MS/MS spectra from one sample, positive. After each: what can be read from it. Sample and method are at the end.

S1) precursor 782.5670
98.920  0.030, 109.103  0.030, 125.003  0.033, 125.134  0.040
127.150  0.031, 155.143  0.031, 184.072  1.000, 192.180  0.032
201.146  0.039, 290.919  0.039, 309.840  0.031, 337.269  0.102
361.278  0.070, 363.288  0.036, 387.288  0.039, 388.150  0.032
446.336  0.049, 447.354  0.038, 473.765  0.030, 577.513  0.039
599.507  0.039, 600.507  0.033, 714.487  0.030, 723.492  0.053 C41H72O8P+ (C3H9N lost)
723.553  0.033, 724.487  0.046, 780.538  0.031
Ion formula C44H81NO8P+; adduct and structure open. Likely class: Glycerophospholipids. tR 7.2 min.

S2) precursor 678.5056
104.109  0.069, 138.051  0.106, 138.079  0.052, 168.070  0.073
169.073  0.045, 184.073  1.000, 185.076  0.153, 191.120  0.064
282.271  0.064, 283.261  0.047, 309.193  0.046, 311.300  0.067
340.293  0.062, 404.063  0.055, 409.075  0.041, 428.998  0.045
465.224  0.052, 493.401  0.066 C27H58O5P+, 495.390  0.065, 497.384  0.045
539.380  0.040, 600.469  0.063, 620.430  0.060 C32H63NO8P+ (C4H10 lost), 624.617  0.055
630.614  0.048
Fragments are those of a phosphatidylcholine. Mass fits PC 28:0, C36H72NO8P, as [M+H]+. tR 7.6 min.

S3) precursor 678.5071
125.002  0.076, 184.072  1.000, 185.077  0.118, 232.896  0.065
264.257  0.048, 283.275  0.045, 313.278  0.064, 364.261  0.068 C18H39NO4P+
373.198  0.047 C15H34O8P+, 424.795  0.065, 435.290  0.065, 450.292  0.050
450.329  0.045, 453.207  0.051, 495.289  0.043, 495.402  0.058 C30H55O5+
496.408  0.066, 535.454  0.052, 538.551  0.086, 562.358  0.054
628.597  0.086, 668.280  0.046
PC 28:0, C36H72NO8P, [M+H]+; phosphatidylcholine by its class-specific fragments. tR 8.3 min.

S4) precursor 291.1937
103.056  0.037, 118.042  0.138, 133.065  0.779 C9H9O+ from *C=Cc1ccc(OC)cc1, 134.067  0.049
161.060  1.000 C10H9O2+ from *C(=O)C=Cc1ccc(OC)cc1, 162.064  0.099, 179.070  0.037 C10H11O3+ from *OC(=O)C=Cc1ccc(OC)cc1
Level 2: Octinoxate | C18H26O3 | [M+H]+ | CCCCC(CC)COC(=O)C=Cc1ccc(OC)cc1. (Phenylpropanoids and polyketides / Cinnamic acids and derivatives). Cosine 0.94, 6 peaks. tR 8.4 min.

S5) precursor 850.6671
125.004  0.033, 146.981  0.055, 184.073  1.000, 185.076  0.034
577.510  0.039, 606.556  0.032, 643.601  0.044 C43H79O3+, 787.564  0.045
788.587  0.031, 789.574  0.080, 790.580  0.071, 791.589  0.103
792.591  0.051, 847.622  0.063, 847.683  0.030, 848.646  0.085
850.665  0.207 C50H93NO7P+ (precursor)
C50H93NO7P+; most likely C50H92NO7P as [M+H]+. No structure assigned. Likely class: Glycerophospholipids. tR 8.5 min.

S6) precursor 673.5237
95.085  0.056 C7H11+, 125.000  0.055 C2H6O4P+, 138.056  0.125 C7H8NO2+, 184.072  1.000
185.073  0.117, 203.091  0.047, 264.266  0.068, 285.289  0.089 C17H37N2O+
306.147  0.057 C13H25NO5P+, 630.631  0.065
Lipid: SM 32:2;O2 (C37H73N2O6P, [M+H]+). Only the total of carbons and double bonds is known. tR 9.1 min.

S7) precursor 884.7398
97.063  0.037, 163.152  0.041, 184.073  1.000, 184.119  0.043
185.075  0.142, 261.035  0.042, 281.012  0.036, 323.952  0.040
337.117  0.044, 339.285  0.044, 341.305  0.113 C21H41O3+, 361.267  0.047
380.173  0.039, 393.354  0.051, 421.285  0.043 C25H42O3P+, 551.385  0.042
577.517  0.042 C37H69O4+, 605.552  0.140 C39H73O4+, 627.552  0.146, 628.549  0.095
629.542  0.041, 675.657  0.048, 725.547  0.047, 805.493  0.039
845.513  0.049, 880.707  0.119, 881.737  0.053, 882.727  0.095
[M+H]+ of PC O-44:2, C52H102NO7P (rule-based lipid annotation). tR 9.4 min.

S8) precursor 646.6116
142.938  0.051, 248.257  0.058, 249.108  0.045, 250.260  0.100
251.267  0.042, 252.264  0.155, 253.276  0.051, 262.253  0.357 C18H32N+
263.254  0.074, 264.269  1.000 C18H34N+, 265.269  0.155, 280.266  0.088
282.277  0.129, 283.284  0.039, 284.286  0.044, 285.154  0.054
298.168  0.039, 323.167  0.040, 381.334  0.053, 435.287  0.039
558.548  0.052, 575.454  0.042, 588.529  0.042, 589.404  0.053
598.600  0.081, 601.475  0.060, 628.601  0.121 C42H78NO2+ (H2O lost), 643.512  0.051
Level 3: Cer 42:3;O2 | C42H79NO3 | [M+H]+. tR 11.2 min.

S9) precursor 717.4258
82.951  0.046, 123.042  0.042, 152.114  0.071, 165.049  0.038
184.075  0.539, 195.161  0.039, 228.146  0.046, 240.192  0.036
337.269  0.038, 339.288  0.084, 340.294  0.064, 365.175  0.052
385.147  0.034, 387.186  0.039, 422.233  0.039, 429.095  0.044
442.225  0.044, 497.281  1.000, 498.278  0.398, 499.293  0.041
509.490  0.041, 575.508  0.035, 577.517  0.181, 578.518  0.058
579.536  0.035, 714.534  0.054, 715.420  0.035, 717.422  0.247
Not annotated. tR 11.3 min.

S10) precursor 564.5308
115.966  0.041, 121.102  0.049 C9H13+, 123.078  0.040, 123.122  0.045
124.085  0.050, 193.081  0.042, 207.093  0.062, 250.264  0.056
252.270  0.140 C17H34N+, 253.270  0.037, 262.249  0.223, 263.253  0.075
264.267  1.000 C18H34N+, 265.273  0.121, 267.118  0.039, 282.280  0.333 C18H36NO+
283.277  0.051, 309.380  0.039, 310.308  0.092, 311.327  0.055
323.149  0.037, 375.339  0.036, 395.270  0.039, 436.259  0.034
528.522  0.035, 546.491  0.038, 547.526  0.035, 561.521  0.096
ceramide; Cer 18:1;O2/18:1; C36H69NO3; [M+H]+. tR 12.7 min.

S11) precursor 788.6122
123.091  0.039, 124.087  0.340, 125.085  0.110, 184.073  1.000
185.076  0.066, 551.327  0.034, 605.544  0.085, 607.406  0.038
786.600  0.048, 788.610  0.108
[M+H]+ of PC 36:1, C44H86NO8P. tR 13.1 min.

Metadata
Organism: Homo sapiens
Instrument: maXis
Preparation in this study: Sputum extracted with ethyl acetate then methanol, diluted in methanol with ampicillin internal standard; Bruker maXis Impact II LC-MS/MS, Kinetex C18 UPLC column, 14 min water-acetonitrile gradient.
Run details: material: sputum; method: Bruker maXis Impact II, C18 reversed-phase LC-MS/MS; clinical group: cystic fibrosis; extract: ethyl acetate and methanol
Project: Longitudinal CF Sputum Samples
Keywords: Cystic Fibrosis
Repository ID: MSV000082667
